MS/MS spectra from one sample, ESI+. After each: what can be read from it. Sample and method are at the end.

Scan(SpectrumId=1, ParentMz=255.0643, ChargeState="1+", CollisionEnergy=27.5, peaks=[(67.019, 2, "C4H3O+ (loss of C11H8O3)"), (68.998, 2, "C3HO2+ (loss of C12H10O2)"), (103.055, 3, "C8H7+ (loss of C7H4O4)"), (105.034, 1, "C7H5O+ (loss of C8H6O3)"), (129.033, 2, "C9H5O+ (loss of C6H6O3)"), (147.044, 2, "C9H7O2+ (loss of C6H4O2)"), (153.018, 9, "C7H5O4+ (loss of C8H6)"), (171.029, 1), (209.059, 1, "C14H9O2+ (loss of CH2O2)"), (255.065, 100, "C15H11O4+ (precursor)")])
ID: [M+H]+ of Chrysin (C15H10O4); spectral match. O=c1cc(-c2ccccc2)oc2cc(O)cc(O)c12.

Scan(SpectrumId=2, ParentMz=255.0649, ChargeState="1+", CollisionEnergy=27.5, peaks=[(67.019, 2, "C4H3O+ (loss of C11H8O3)"), (68.998, 1, "C3HO2+ (loss of C12H10O2)"), (98.985, 2), (103.055, 3, "C8H7+ (loss of C7H4O4)"), (105.034, 1, "C7H5O+ (loss of C8H6O3)"), (129.034, 1, "C9H5O+ (loss of C6H6O3)"), (147.044, 1, "C9H7O2+ (loss of C6H4O2)"), (153.018, 8, "C7H5O4+ (loss of C8H6)"), (171.029, 1), (255.065, 100, "C15H11O4+ (precursor)")])
ID: [M+H]+ of Chrysin (C15H10O4); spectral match. O=c1cc(-c2ccccc2)oc2cc(O)cc(O)c12. (Phenylpropanoids and polyketides / Flavonoids).

Scan(SpectrumId=3, ParentMz=255.0973, ChargeState="1+", CollisionEnergy=27.5, peaks=[(73.029, 4, "C3H5O2+ (loss of C8H10N2O3)"), (106.029, 5, "C6H4NO+ (loss of C5H11NO4)"), (123.055, 100, "C6H7N2O+ (loss of C5H8O4)"), (124.039, 9)])
ID: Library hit: Nicotinamide riboside; C11H15N2O5; [M]+; NC(=O)c1ccc[n+](C2OC(CO)C(O)C2O)c1. Stereochemistry is not determined. Compound class: Organooxygen compounds.

Scan(SpectrumId=4, ParentMz=255.0973, ChargeState="1+", CollisionEnergy=27.5, peaks=[(57.034, 5, "C3H5O+ (loss of C8H10N2O4)"), (73.029, 3, "C3H5O2+ (loss of C8H10N2O3)"), (85.029, 3, "C4H5O2+ (loss of C7H10N2O3)"), (106.029, 7, "C6H4NO+ (loss of C5H11NO4)"), (110.072, 15), (123.055, 100, "C6H7N2O+ (loss of C5H8O4)"), (124.039, 17), (133.050, 3, "C5H9O4+ (loss of C6H6N2O)"), (155.081, 3), (156.077, 5)])
ID: C11H15N2O5, [M]+: Nicotinamide riboside or an isomer (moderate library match). NC(=O)c1ccc[n+](C2OC(CO)C(O)C2O)c1. Compound class: Organooxygen compounds.

Scan(SpectrumId=5, ParentMz=255.1954, ChargeState="1+", CollisionEnergy=27.5, peaks=[(67.055, 33, "C5H7+ (loss of C10H20O3)"), (71.050, 100, "C4H7O+ (loss of C11H20O2)"), (79.055, 22, "C6H7+ (loss of C9H20O3)"), (81.071, 52, "C6H9+ (loss of C9H18O3)"), (93.070, 40, "C7H9+ (loss of C8H18O3)"), (95.086, 24, "C7H11+ (loss of C8H16O3)"), (98.985, 38), (135.117, 27, "C10H15+ (loss of C5H12O3)"), (149.132, 17, "C11H17+ (loss of C4H10O3)"), (159.117, 28, "C12H15+ (loss of C3H12O3)")])
ID: Composition C15H27O3+; not identified further. Confidence 0.99.

Scan(SpectrumId=6, ParentMz=256.0813, ChargeState="1+", CollisionEnergy=27.5, peaks=[(84.045, 10, "C4H6NO+ (loss of C7H8O5)"), (97.029, 11, "C5H5O2+ (loss of C6H9NO4)"), (109.029, 9, "C6H5O2+ (loss of C5H9NO4)"), (114.055, 11, "C5H8NO2+ (loss of C6H6O4)"), (117.040, 15), (119.019, 11), (124.039, 100, "C6H6NO2+ (loss of C5H8O4)"), (127.039, 13, "C6H7O3+ (loss of C5H7NO3)"), (135.050, 16), (184.045, 13)])
ID: C11H14NO6+; most likely C11H13NO6 as [M+H]+. No structure assigned. Confidence 0.90.
Chance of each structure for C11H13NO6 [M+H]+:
- ribosylnicotinic acid, O=C([O-])c1ccc[n+](C2OC(CO)C(O)C2O)c1, p=0.47
- O=C(OC1OC(CO)C(O)C1O)c1cccnc1, p=0.10
- O=C([O-])c1ccc[n+](C2OCC(O)C(O)C2O)c1, p=0.05
- something else, p=0.38

Scan(SpectrumId=7, ParentMz=256.2996, ChargeState="1+", CollisionEnergy=27.5, peaks=[(57.071, 5, "C4H9+ (loss of C13H29N)"), (58.066, 1, "C3H8N+ (loss of C14H30)"), (60.082, 21, "C3H10N+ (loss of C14H28)"), (70.028, 1), (71.086, 3, "C5H11+ (loss of C12H27N)"), (85.102, 1, "C6H13+ (loss of C11H25N)"), (256.300, 100, "C17H38N+ (precursor)")])
ID: [M]+ of C17H38N: Trimethyltetradecylammonium, CCCCCCCCCCCCCC[N+](C)(C)C, or an isomer much like it. Likely class: Organonitrogen compounds. Confidence 0.94.
Chance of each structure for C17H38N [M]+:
- Trimethyltetradecylammonium, CCCCCCCCCCCCCC[N+](C)(C)C, p=0.94
- something else, p=0.06

Scan(SpectrumId=8, ParentMz=257.0656, ChargeState="1+", CollisionEnergy=27.5, peaks=[(81.034, 55, "C5H5O+ (loss of C6H8O6)"), (83.050, 13, "C5H7O+ (loss of C6H6O6)"), (85.029, 27, "C4H5O2+ (loss of C7H8O5)"), (95.013, 23, "C5H3O2+ (loss of C6H10O5)"), (109.029, 100, "C6H5O2+ (loss of C5H8O5)"), (121.029, 29, "C7H5O2+ (loss of C4H8O5)"), (127.039, 55, "C6H7O3+ (loss of C5H6O4)"), (165.018, 41, "C8H5O4+ (loss of C3H8O3)"), (239.055, 20, "C11H11O6+ (loss of H2O)"), (257.065, 45, "C11H13O7+ (precursor)")])
ID: Composition C11H13O7+; not identified further. Confidence 0.98.

Scan(SpectrumId=9, ParentMz=257.0806, ChargeState="1+", CollisionEnergy=27.5, peaks=[(67.019, 6, "C4H3O+ (loss of C11H10O3)"), (68.998, 3, "C3HO2+ (loss of C12H12O2)"), (103.055, 22, "C8H7+ (loss of C7H6O4)"), (131.049, 43, "C9H7O+ (loss of C6H6O3)"), (153.018, 100, "C7H5O4+ (loss of C8H8)"), (171.029, 22), (257.081, 89, "C15H13O4+ (precursor)")])
ID: C15H12O4, seen as [M+H]+. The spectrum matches Pinocembrin, O=C1CC(c2ccccc2)Oc2cc(O)cc(O)c21 (MSI level 2). A positional isomer or stereoisomer could give the same spectrum. Belongs to Flavonoids.

Scan(SpectrumId=10, ParentMz=257.1897, ChargeState="1+", CollisionEnergy=27.5, peaks=[(67.055, 24, "C5H7+ (loss of C13H18O)"), (91.055, 24, "C7H7+ (loss of C11H18O)"), (117.070, 27, "C9H9+ (loss of C9H16O)"), (131.086, 34, "C10H11+ (loss of C8H14O)"), (133.101, 19, "C10H13+ (loss of C8H12O)"), (145.101, 82, "C11H13+ (loss of C7H12O)"), (159.117, 28, "C12H15+ (loss of C6H10O)"), (171.117, 21, "C13H15+ (loss of C5H10O)"), (239.179, 43, "C18H23+ (loss of H2O)"), (257.190, 100, "C18H25O+ (precursor)")])
ID: Composition C18H25O+; not identified further. Confidence 1.00.

Scan(SpectrumId=11, ParentMz=257.1897, ChargeState="1+", CollisionEnergy=27.5, peaks=[(67.055, 24, "C5H7+ (loss of C13H18O)"), (81.070, 19, "C6H9+ (loss of C12H16O)"), (91.055, 21, "C7H7+ (loss of C11H18O)"), (117.070, 24, "C9H9+ (loss of C9H16O)"), (131.086, 33, "C10H11+ (loss of C8H14O)"), (145.101, 75, "C11H13+ (loss of C7H12O)"), (159.117, 27, "C12H15+ (loss of C6H10O)"), (171.117, 20, "C13H15+ (loss of C5H10O)"), (239.179, 37, "C18H23+ (loss of H2O)"), (257.190, 100, "C18H25O+ (precursor)")])
ID: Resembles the [M+H-H2O]+ spectrum of Androsterone (CC12CCC3C(CCC4CC(O)CCC43C)C1CCC2=O, m/z 273.2213); the precursor differs by -CH4. Ion formula C18H25O+. The scaffold is a hypothesis.

Scan(SpectrumId=12, ParentMz=257.1897, ChargeState="1+", CollisionEnergy=27.5, peaks=[(67.055, 22, "C5H7+ (loss of C13H18O)"), (91.055, 19, "C7H7+ (loss of C11H18O)"), (105.070, 18, "C8H9+ (loss of C10H16O)"), (117.070, 22, "C9H9+ (loss of C9H16O)"), (131.086, 34, "C10H11+ (loss of C8H14O)"), (145.101, 81, "C11H13+ (loss of C7H12O)"), (159.117, 26, "C12H15+ (loss of C6H10O)"), (171.117, 18, "C13H15+ (loss of C5H10O)"), (239.179, 29, "C18H23+ (loss of H2O)"), (257.190, 100, "C18H25O+ (precursor)")])
ID: Composition C18H25O+; not identified further. Confidence 1.00.

Scan(SpectrumId=13, ParentMz=259.0598, ChargeState="1+", CollisionEnergy=27.5, peaks=[(91.055, 2, "C7H7+ (loss of C7H4O5)"), (105.070, 3), (121.028, 7, "C7H5O2+ (loss of C7H6O3)"), (161.060, 6, "C10H9O2+ (loss of C4H2O3)"), (188.047, 3), (216.042, 4), (227.033, 5), (243.029, 5, "C13H7O5+ (loss of CH4)"), (244.036, 44, "C13H8O5+•"), (259.060, 100, "C14H11O5+ (precursor)")])
ID: C14H11O5+; most likely C14H10O5 as [M+H]+. No structure assigned. Confidence 1.00.

Scan(SpectrumId=14, ParentMz=259.0746, ChargeState="1+", CollisionEnergy=27.5, peaks=[(68.050, 4), (74.007, 7, "C2H4NS+ (loss of C8H11NO4)"), (96.045, 38, "C5H6NO+ (loss of C5H9NO3S)"), (156.048, 100, "C7H10NOS+ (loss of C3H5NO3)"), (259.075, 9, "C10H15N2O4S+ (precursor)")])
ID: C10H15N2O4S+; most likely C10H14N2O4S as [M+H]+. No structure assigned. Likely class: Carboxylic acids and derivatives. Confidence 0.96.
Chance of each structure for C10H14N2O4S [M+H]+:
- O=C(O)CNC(=O)C1CSC(C2CC=CO2)N1 (in silico), p=0.12
- CC12CCC(=O)N1C(C(=O)NCC(=O)O)CS2, p=0.04
- something else, p=0.84

Scan(SpectrumId=15, ParentMz=259.1109, ChargeState="1+", CollisionEnergy=27.5, peaks=[(56.050, 40, "C3H6N+"), (85.011, 22, "C4H5S+ (loss of C7H14N2O3)"), (98.097, 59, "C6H12N+ (loss of C5H7NO3S)"), (102.055, 22, "C4H8NO2+ (loss of C7H11NOS)"), (113.042, 33, "C6H9S+ (loss of C5H10N2O3)"), (116.017, 25, "C4H6NOS+ (loss of C7H13NO2)"), (156.084, 45, "C8H14NS+ (loss of C3H5NO3)"), (156.102, 48, "C8H14NO2+ (loss of C3H5NOS)"), (216.069, 21, "C9H14NO3S+ (loss of C2H5N)"), (259.112, 100, "C11H19N2O3S+ (precursor)")])
ID: C11H19N2O3S+; most likely C11H18N2O3S as [M+H]+. No structure assigned. Confidence 0.73.

Scan(SpectrumId=16, ParentMz=259.1110, ChargeState="1+", CollisionEnergy=27.5, peaks=[(56.050, 39, "C3H6N+"), (58.996, 14, "C2H3S+"), (85.011, 18, "C4H5S+ (loss of C7H14N2O3)"), (86.006, 17, "C3H4NS+ (loss of C8H15NO3)"), (98.097, 67, "C6H12N+ (loss of C5H7NO3S)"), (113.042, 27, "C6H9S+ (loss of C5H10N2O3)"), (116.017, 22, "C4H6NOS+ (loss of C7H13NO2)"), (156.084, 48, "C8H14NS+ (loss of C3H5NO3)"), (156.102, 57, "C8H14NO2+ (loss of C3H5NOS)"), (259.111, 100, "C11H19N2O3S+ (precursor)")])
ID: C11H19N2O3S+; most likely C11H18N2O3S as [M+H]+. No structure assigned. Likely class: Carboxylic acids and derivatives. Confidence 0.91.

Scan(SpectrumId=17, ParentMz=259.2054, ChargeState="1+", CollisionEnergy=27.5, peaks=[(67.055, 19, "C5H7+ (loss of C13H20O)"), (79.055, 18, "C6H7+ (loss of C12H20O)"), (81.070, 19, "C6H9+ (loss of C12H18O)"), (91.055, 34, "C7H7+ (loss of C11H20O)"), (93.070, 20, "C7H9+ (loss of C11H18O)"), (105.070, 44, "C8H9+ (loss of C10H18O)"), (119.086, 24, "C9H11+ (loss of C9H16O)"), (161.132, 19, "C12H17+ (loss of C6H10O)"), (241.195, 25, "C18H25+ (loss of H2O)"), (259.205, 100, "C18H27O+ (precursor)")])
ID: Composition C18H27O+; not identified further. Likely class: Fatty Acyls. Confidence 1.00.

Scan(SpectrumId=18, ParentMz=259.2054, ChargeState="1+", CollisionEnergy=27.5, peaks=[(91.055, 28, "C7H7+ (loss of C11H20O)"), (105.070, 55, "C8H9+ (loss of C10H18O)"), (117.070, 32, "C9H9+ (loss of C9H18O)"), (129.070, 26, "C10H9+ (loss of C8H18O)"), (131.086, 25, "C10H11+ (loss of C8H16O)"), (133.065, 32, "C9H9O+ (loss of C9H18)"), (145.101, 26, "C11H13+ (loss of C7H14O)"), (159.117, 26, "C12H15+ (loss of C6H12O)"), (189.127, 80, "C13H17O+ (loss of C5H10)"), (259.205, 100, "C18H27O+ (precursor)")])
ID: Composition C18H27O+; not identified further. Likely class: Fatty Acyls. Confidence 1.00.

Scan(SpectrumId=19, ParentMz=260.1027, ChargeState="1+", CollisionEnergy=27.5, peaks=[(84.081, 43, "C5H10N+ (loss of C8H4N2O3)"), (86.097, 29), (146.060, 42, "C9H8NO+ (loss of C4H6N2O2)"), (169.076, 49, "C11H9N2+ (loss of C2H5NO3)"), (171.055, 31, "C10H7N2O+ (loss of C3H7NO2)"), (187.086, 34, "C11H11N2O+ (loss of C2H3NO2)"), (197.071, 71, "C12H9N2O+ (loss of CH5NO2)"), (214.097, 100, "C12H12N3O+ (loss of CH2O2)"), (243.076, 45, "C13H11N2O3+ (loss of NH3)"), (260.103, 50, "C13H14N3O3+ (precursor)")])
ID: C13H14N3O3+; most likely C13H13N3O3 as [M+H]+. No structure assigned. Likely class: Indoles and derivatives. Confidence 0.97.

Scan(SpectrumId=20, ParentMz=260.1602, ChargeState="1+", CollisionEnergy=27.5, peaks=[(72.081, 72, "C4H10N+ (loss of C7H12N2O4)"), (83.061, 45, "C4H7N2+ (loss of C7H15NO4)"), (84.045, 100, "C4H6NO+ (loss of C7H16N2O3)"), (84.081, 71, "C5H10N+ (loss of C6H12N2O4)"), (86.097, 100, "C5H12N+ (loss of C6H10N2O4)"), (144.065, 65, "C6H10NO3+ (loss of C5H12N2O)"), (161.092, 57, "C6H13N2O3+ (loss of C5H9NO)"), (197.128, 24, "C10H17N2O2+ (loss of CH5NO2)"), (242.150, 46, "C11H20N3O3+ (loss of H2O)"), (243.134, 26, "C11H19N2O4+ (loss of NH3)")])
ID: C11H22N3O4+; most likely C11H21N3O4 as [M+H]+. No structure assigned. Likely class: Carboxylic acids and derivatives. Confidence 0.97.
Chance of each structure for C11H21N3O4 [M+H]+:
- Gln-Ile, CCC(C)C(NC(=O)C(N)CCC(N)=O)C(=O)O, p=0.32
- Gln-Leu, CC(C)CC(NC(=O)C(N)CCC(N)=O)C(=O)O, p=0.04
- something else, p=0.64

Scan(SpectrumId=21, ParentMz=261.0580, ChargeState="1+", CollisionEnergy=27.5, peaks=[(86.097, 2), (121.017, 1), (169.011, 2, "C5H6NaO5+ (loss of C3H8O3)"), (201.037, 3, "C6H10NaO6+ (loss of C2H4O2)"), (229.032, 36, "C7H10NaO7+ (loss of CH4O)"), (243.048, 5, "C8H12NaO7+ (loss of H2O)"), (261.058, 100, "C8H14NaO8+ (precursor)")])
ID: C8H14NaO8+; most likely C8H14O8 as [M+Na]+. No structure assigned. Confidence 0.97.

Scan(SpectrumId=22, ParentMz=261.0755, ChargeState="1+", CollisionEnergy=27.5, peaks=[(130.065, 30), (133.065, 55, "C9H9O+ (loss of C5H4O4)"), (145.065, 69, "C10H9O+ (loss of C4H4O4)"), (147.044, 39, "C9H7O2+ (loss of C5H6O3)"), (158.060, 34), (173.060, 80, "C11H9O2+ (loss of C3H4O3)"), (197.060, 100, "C13H9O2+ (loss of CH2O2 + H2O)"), (201.054, 58, "C12H9O3+ (loss of C2H4O2)"), (215.070, 71, "C13H11O3+ (loss of CH2O2)"), (243.065, 31)])
ID: Composition C14H13O5+; not identified further. Confidence 0.99.

Scan(SpectrumId=23, ParentMz=261.1442, ChargeState="1+", CollisionEnergy=27.5, peaks=[(84.045, 56, "C4H6NO+ (loss of C7H15NO4)"), (86.097, 100, "C5H12N+ (loss of C6H9NO5)"), (130.050, 9, "C5H8NO3+ (loss of C6H13NO2)"), (132.102, 45, "C6H14NO2+ (loss of C5H7NO3)"), (142.050, 5, "C6H8NO3+ (loss of C5H13NO2)"), (198.112, 11, "C10H16NO3+ (loss of CH5NO2)"), (244.118, 9, "C11H18NO5+ (loss of NH3)"), (261.145, 11, "C11H21N2O5+ (precursor)")])
ID: Level 2: gamma-Glutamylleucine | C11H20N2O5 | [M+H]+ | CC(C)CC(N=C(O)CCC(N)C(=O)O)C(=O)O Regioisomers cannot be ruled out by MS2. Class: Carboxylic acids and derivatives.

Scan(SpectrumId=24, ParentMz=261.1443, ChargeState="1+", CollisionEnergy=27.5, peaks=[(69.071, 6, "C5H9+ (loss of C6H12N2O5)"), (84.045, 7, "C4H6NO+ (loss of C7H15NO4)"), (86.097, 100, "C5H12N+ (loss of C6H9NO5)"), (102.055, 4, "C4H8NO2+ (loss of C7H13NO3)"), (130.050, 5, "C5H8NO3+ (loss of C6H13NO2)"), (148.060, 18, "C5H10NO4+ (loss of C6H11NO)"), (158.043, 4), (261.144, 7, "C11H21N2O5+ (precursor)")])
ID: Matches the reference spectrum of Leu-Glu. Formula C11H20N2O5, ion [M+H]+, structure CC(C)CC(N)C(=O)NC(CCC(=O)O)C(=O)O. Could also be Isoleucylglutamate (CCC(C)C(N)C(=O)NC(CCC(=O)O)C(=O)O).

Scan(SpectrumId=25, ParentMz=261.1443, ChargeState="1+", CollisionEnergy=27.5, peaks=[(72.081, 55, "C4H10N+ (loss of C7H11NO5)"), (84.045, 100, "C4H6NO+ (loss of C7H15NO4)"), (84.081, 8, "C5H10N+ (loss of C6H11NO5)"), (86.097, 84, "C5H12N+ (loss of C6H9NO5)"), (102.055, 17, "C4H8NO2+ (loss of C7H13NO3)"), (132.102, 40, "C6H14NO2+ (loss of C5H7NO3)"), (144.065, 16, "C6H10NO3+ (loss of C5H11NO2)"), (162.076, 32, "C6H12NO4+ (loss of C5H9NO)"), (197.128, 42, "C10H17N2O2+ (loss of CH2O2 + H2O)"), (243.134, 35, "C11H19N2O4+ (loss of H2O)")])
ID: C11H21N2O5+; most likely C11H20N2O5 as [M+H]+. No structure assigned. Confidence 0.99.
Chance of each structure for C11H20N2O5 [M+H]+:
- glutamylisoleucine, CCC(C)C(NC(=O)C(N)CCC(=O)O)C(=O)O, p=0.10
- Glu-Leu, CC(C)CC(NC(=O)C(N)CCC(=O)O)C(=O)O, p=0.07
- something else, p=0.83

Scan(SpectrumId=26, ParentMz=261.1846, ChargeState="1+", CollisionEnergy=27.5, peaks=[(55.055, 22, "C4H7+"), (81.070, 32, "C6H9+ (loss of C11H16O2)"), (93.070, 22, "C7H9+ (loss of C10H16O2)"), (105.070, 77, "C8H9+ (loss of C9H16O2)"), (107.086, 19, "C8H11+ (loss of C9H14O2)"), (119.086, 70, "C9H11+ (loss of C8H14O2)"), (121.101, 32, "C9H13+ (loss of C8H12O2)"), (145.101, 35, "C11H13+ (loss of C6H12O2)"), (147.117, 64, "C11H15+ (loss of C6H10O2)"), (261.185, 100, "C17H25O2+ (precursor)")])
ID: Composition C17H25O2+; not identified further. Confidence 1.00.

Scan(SpectrumId=27, ParentMz=261.1847, ChargeState="1+", CollisionEnergy=27.5, peaks=[(67.055, 75, "C5H7+ (loss of C12H18O2)"), (79.055, 34, "C6H7+ (loss of C11H18O2)"), (81.071, 39, "C6H9+ (loss of C11H16O2)"), (91.055, 52, "C7H7+ (loss of C10H18O2)"), (93.070, 40, "C7H9+ (loss of C10H16O2)"), (95.050, 69, "C6H7O+ (loss of C11H18O)"), (105.070, 56, "C8H9+ (loss of C9H16O2)"), (119.086, 38, "C9H11+ (loss of C8H14O2)"), (133.101, 29, "C10H13+ (loss of C7H12O2)"), (261.185, 100, "C17H25O2+ (precursor)")])
ID: Composition C17H25O2+; not identified further. Confidence 0.99.

Scan(SpectrumId=28, ParentMz=261.2211, ChargeState="1+", CollisionEnergy=27.5, peaks=[(67.055, 47, "C5H7+ (loss of C13H22O)"), (79.055, 58, "C6H7+ (loss of C12H22O)"), (81.070, 48, "C6H9+ (loss of C12H20O)"), (93.070, 85, "C7H9+ (loss of C11H20O)"), (95.086, 38, "C7H11+ (loss of C11H18O)"), (107.086, 52, "C8H11+ (loss of C10H18O)"), (121.101, 46, "C9H13+ (loss of C9H16O)"), (135.117, 38, "C10H15+ (loss of C8H14O)"), (243.211, 33, "C18H27+ (loss of H2O)"), (261.221, 100, "C18H29O+ (precursor)")])
ID: Composition C18H29O+; not identified further. Confidence 1.00.

Scan(SpectrumId=29, ParentMz=261.2211, ChargeState="1+", CollisionEnergy=27.5, peaks=[(67.055, 43, "C5H7+ (loss of C13H22O)"), (79.055, 57, "C6H7+ (loss of C12H22O)"), (81.070, 50, "C6H9+ (loss of C12H20O)"), (93.070, 77, "C7H9+ (loss of C11H20O)"), (95.086, 35, "C7H11+ (loss of C11H18O)"), (107.086, 43, "C8H11+ (loss of C10H18O)"), (121.101, 41, "C9H13+ (loss of C9H16O)"), (135.117, 33, "C10H15+ (loss of C8H14O)"), (243.210, 27, "C18H27+ (loss of H2O)"), (261.221, 100, "C18H29O+ (precursor)")])
ID: Composition C18H29O+; not identified further. Confidence 1.00.

Scan(SpectrumId=30, ParentMz=262.1073, ChargeState="1+", CollisionEnergy=27.5, peaks=[(118.065, 11, "C8H8N+ (loss of C6H8O4)"), (130.065, 60, "C9H8N+ (loss of C5H8O4)"), (132.081, 5, "C9H10N+ (loss of C5H6O4)"), (146.060, 5, "C9H8NO+ (loss of C5H8O3)"), (158.060, 100, "C10H8NO+ (loss of C4H8O3)"), (160.076, 13, "C10H10NO+ (loss of C4H6O3)"), (170.060, 6, "C11H8NO+ (loss of C3H8O3)"), (188.070, 10, "C11H10NO2+ (loss of C3H6O2)"), (244.097, 10, "C14H14NO3+ (loss of H2O)"), (262.107, 89, "C14H16NO4+ (precursor)")])
ID: Composition C14H16NO4+; not identified further. Confidence 1.00.
Chance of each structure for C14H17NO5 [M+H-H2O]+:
- iglu#1, OCC1OC(n2ccc3ccccc32)C(O)C(O)C1O, p=0.19
- 2-(1H-indol-3-ylmethyl)oxane-2,3,4,5-tetrol, OC1COC(O)(Cc2c[nH]c3ccccc23)C(O)C1O, p=0.05
- something else, p=0.76

Scan(SpectrumId=31, ParentMz=262.1105, ChargeState="1+", CollisionEnergy=27.5, peaks=[(58.996, 14, "C2H3S+"), (86.006, 34, "C3H4NS+ (loss of C8H16O4)"), (116.017, 18, "C4H6NOS+ (loss of C7H14O3)"), (132.011, 40, "C4H6NO2S+ (loss of C7H14O2)"), (156.084, 53, "C8H14NS+ (loss of C3H6O4)"), (159.047, 23, "C7H11O2S+ (loss of C4H9NO2)"), (198.095, 17, "C10H16NOS+ (loss of CH2O2 + H2O)"), (202.089, 100, "C9H16NO2S+ (loss of C2H4O2)"), (216.105, 64, "C10H18NO2S+ (loss of CH2O2)"), (262.110, 50, "C11H20NO4S+ (precursor)")])
ID: C11H20NO4S+; most likely C11H19NO4S as [M+H]+. No structure assigned. Likely class: Carboxylic acids and derivatives. Confidence 0.90.

Scan(SpectrumId=32, ParentMz=262.1647, ChargeState="1+", CollisionEnergy=27.5, peaks=[(70.066, 15, "C4H8N+ (loss of C8H16O5)"), (81.070, 12, "C6H9+ (loss of C6H15NO5)"), (88.040, 16, "C3H6NO2+ (loss of C9H18O3)"), (116.071, 14, "C5H10NO2+ (loss of C7H14O3)"), (120.081, 19, "C8H10N+ (loss of C4H14O5)"), (166.123, 17, "C10H16NO+ (loss of C2H8O4)"), (182.154, 13, "C11H20NO+ (loss of CH4O4)"), (184.133, 100, "C10H18NO2+ (loss of C2H6O3)"), (226.144, 19, "C12H20NO3+ (loss of 2 H2O)"), (262.165, 35, "C12H24NO5+ (precursor)")])
ID: C12H24NO5+; most likely C12H23NO5 as [M+H]+. No structure assigned. Confidence 0.96.

Scan(SpectrumId=33, ParentMz=262.1800, ChargeState="1+", CollisionEnergy=27.5, peaks=[(87.045, 29, "C4H7O2+ (loss of C12H17N)"), (118.065, 13, "C8H8N+ (loss of C8H16O2)"), (132.081, 4, "C9H10N+ (loss of C7H14O2)"), (146.096, 4, "C10H12N+ (loss of C6H12O2)"), (176.143, 77, "C12H18N+ (loss of C4H6O2)"), (262.180, 100, "C16H24NO2+ (precursor)")])
ID: Composition C16H24NO2+; not identified further. Confidence 0.99.

Scan(SpectrumId=34, ParentMz=262.1801, ChargeState="1+", CollisionEnergy=27.5, peaks=[(87.045, 29, "C4H7O2+ (loss of C12H17N)"), (118.065, 12, "C8H8N+ (loss of C8H16O2)"), (132.081, 3, "C9H10N+ (loss of C7H14O2)"), (132.102, 3, "C6H14NO2+ (loss of C10H10)"), (133.089, 2), (146.096, 4, "C10H12N+ (loss of C6H12O2)"), (150.113, 2), (176.143, 73, "C12H18N+ (loss of C4H6O2)"), (262.180, 100, "C16H24NO2+ (precursor)")])
ID: Composition C16H24NO2+; not identified further. Confidence 0.99.

Scan(SpectrumId=35, ParentMz=263.2003, ChargeState="1+", CollisionEnergy=27.5, peaks=[(67.055, 48, "C5H7+ (loss of C12H20O2)"), (79.055, 67, "C6H7+ (loss of C11H20O2)"), (81.070, 54, "C6H9+ (loss of C11H18O2)"), (91.055, 39, "C7H7+ (loss of C10H20O2)"), (93.070, 99, "C7H9+ (loss of C10H18O2)"), (95.086, 46, "C7H11+ (loss of C10H16O2)"), (107.086, 61, "C8H11+ (loss of C9H16O2)"), (121.101, 66, "C9H13+ (loss of C8H14O2)"), (135.117, 37, "C10H15+ (loss of C7H12O2)"), (263.200, 100, "C17H27O2+ (precursor)")])
ID: Composition C17H27O2+; not identified further. Confidence 1.00.

Scan(SpectrumId=36, ParentMz=263.2003, ChargeState="1+", CollisionEnergy=27.5, peaks=[(67.055, 27, "C5H7+ (loss of C12H20O2)"), (79.055, 70, "C6H7+ (loss of C11H20O2)"), (81.071, 34, "C6H9+ (loss of C11H18O2)"), (91.055, 33, "C7H7+ (loss of C10H20O2)"), (93.070, 100, "C7H9+ (loss of C10H18O2)"), (95.086, 26, "C7H11+ (loss of C10H16O2)"), (107.086, 68, "C8H11+ (loss of C9H16O2)"), (121.101, 53, "C9H13+ (loss of C8H14O2)"), (135.117, 34, "C10H15+ (loss of C7H12O2)"), (263.200, 58, "C17H27O2+ (precursor)")])
ID: Composition C17H27O2+; not identified further. Confidence 1.00.

Scan(SpectrumId=37, ParentMz=263.2116, ChargeState="1+", CollisionEnergy=27.5, peaks=[(70.065, 11, "C4H8N+ (loss of C12H19NO)"), (72.081, 51, "C4H10N+ (loss of C12H17NO)"), (136.112, 10, "C9H14N+ (loss of C7H13NO)"), (147.104, 13, "C10H13N+•"), (189.151, 9), (190.159, 27, "C13H20N+ (loss of C3H7NO)"), (192.138, 20, "C12H18NO+ (loss of C4H9N)"), (194.154, 7, "C12H20NO+ (loss of C4H7N)"), (246.185, 100, "C16H24NO+ (loss of NH3)"), (263.212, 25, "C16H27N2O+ (precursor)")])
ID: Best ion formula, uncertain: C16H27N2O+. Confidence 0.59.

Scan(SpectrumId=38, ParentMz=264.1439, ChargeState="1+", CollisionEnergy=27.5, peaks=[(84.081, 26, "C5H10N+ (loss of C6H12O6)"), (86.097, 46, "C5H12N+ (loss of C6H10O6)"), (87.032, 18), (98.097, 16, "C6H12N+ (loss of C5H10O6)"), (131.058, 17), (182.117, 22, "C10H16NO2+ (loss of CH6O4)"), (200.128, 100, "C10H18NO3+ (loss of CH2O2 + H2O)"), (218.138, 24, "C10H20NO4+ (loss of CH2O2)"), (228.123, 53, "C11H18NO4+ (loss of 2 H2O)"), (246.133, 69, "C11H20NO5+ (loss of H2O)")])
ID: C11H22NO6+; most likely C11H21NO6 as [M+H]+. No structure assigned. Likely class: Carboxylic acids and derivatives. Confidence 0.97.
Chance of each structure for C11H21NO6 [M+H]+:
- CC(C)CC(NCC(=O)C(O)C(O)CO)C(=O)O, p=0.42
- CC(C)CC(NCC1(O)OCC(O)C1O)C(=O)O (in silico), p=0.06
- CCC(C)C(NCC(=O)C(O)C(O)CO)C(=O)O, p=0.04
- something else, p=0.48

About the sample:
Study organism: Passiflora edulis
MS platform: Q Exactive
Dataset: Reference metabolome of Passiflora edulis, several tissues, redundant spectra removed
